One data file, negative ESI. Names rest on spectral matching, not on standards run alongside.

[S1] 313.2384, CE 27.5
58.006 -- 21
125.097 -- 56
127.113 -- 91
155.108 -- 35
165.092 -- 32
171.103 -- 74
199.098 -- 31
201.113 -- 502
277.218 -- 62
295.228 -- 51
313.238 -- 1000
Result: C18H34O4, seen as [M-H]-: FA 18:1;O2.
Peak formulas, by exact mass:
- 125.097 C8H13O-
- 127.113 C8H15O-
- 155.108 C9H15O2-
- 165.092 C10H13O2-
- 171.103 C9H15O3-
- 199.098 C10H15O4-
- 201.113 C10H17O4-
- 277.218 C18H29O2- loss of 2 H2O
- 295.228 C18H31O3- loss of H2O
- 313.238 precursor

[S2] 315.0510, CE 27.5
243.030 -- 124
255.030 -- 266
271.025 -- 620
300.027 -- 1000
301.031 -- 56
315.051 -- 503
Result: Putatively 3-O-methylquercetin (C16H12O7, [M-H]-): COc1c(-c2ccc(O)c(O)c2)oc2cc(O)cc(O)c2c1=O.
Peak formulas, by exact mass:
- 243.030 C13H7O5- loss of C3H4O2
- 300.027 C15H8O7-•
- 315.051 precursor

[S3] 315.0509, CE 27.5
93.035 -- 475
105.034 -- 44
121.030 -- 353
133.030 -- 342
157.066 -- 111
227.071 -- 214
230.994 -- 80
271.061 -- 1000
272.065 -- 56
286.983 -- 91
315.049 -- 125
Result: Likely formula C16H12O7 ([M-H]-, ion C16H11O7-).
Peak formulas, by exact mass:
- 93.035 C6H5O-
- 105.034 C7H5O-
- 121.030 C7H5O2-
- 133.030 C8H5O2-
- 227.071 C14H11O3- loss of C2O4
- 271.061 C15H11O5- loss of CO2
- 315.049 precursor

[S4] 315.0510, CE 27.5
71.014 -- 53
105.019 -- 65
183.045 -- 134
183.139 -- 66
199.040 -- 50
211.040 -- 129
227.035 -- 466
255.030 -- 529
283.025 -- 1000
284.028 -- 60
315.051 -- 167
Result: Composition C16H11O7-; not identified further.
Peak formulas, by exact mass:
- 71.014 C3H3O2-
- 183.045 C12H7O2-
- 199.040 C12H7O3-
- 211.040 C13H7O3-
- 227.035 C13H7O4- loss of C3H4O3
- 315.051 precursor

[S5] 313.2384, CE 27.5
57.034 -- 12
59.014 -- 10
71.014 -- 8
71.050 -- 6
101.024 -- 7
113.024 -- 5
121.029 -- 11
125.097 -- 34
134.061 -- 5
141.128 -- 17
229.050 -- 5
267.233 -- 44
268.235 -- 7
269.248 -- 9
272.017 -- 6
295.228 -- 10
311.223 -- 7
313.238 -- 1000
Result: Composition C18H33O4-; not identified further.
Peak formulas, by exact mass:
- 57.034 C3H5O-
- 59.014 C2H3O2-
- 71.014 C3H3O2-
- 71.050 C4H7O-
- 101.024 C4H5O3-
- 113.024 C5H5O3-
- 121.029 C7H5O2-
- 125.097 C8H13O-
- 141.128 C9H17O-
- 267.233 C17H31O2- loss of CH2O2
- 269.248 C17H33O2- loss of CO2
- 295.228 C18H31O3- loss of H2O
- 313.238 precursor

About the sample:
Organism listed for the study: Rosa multiflora
MS platform: Q Exactive
Study: Reference metabolome of Rosa multiflora, several tissues, redundant spectra removed
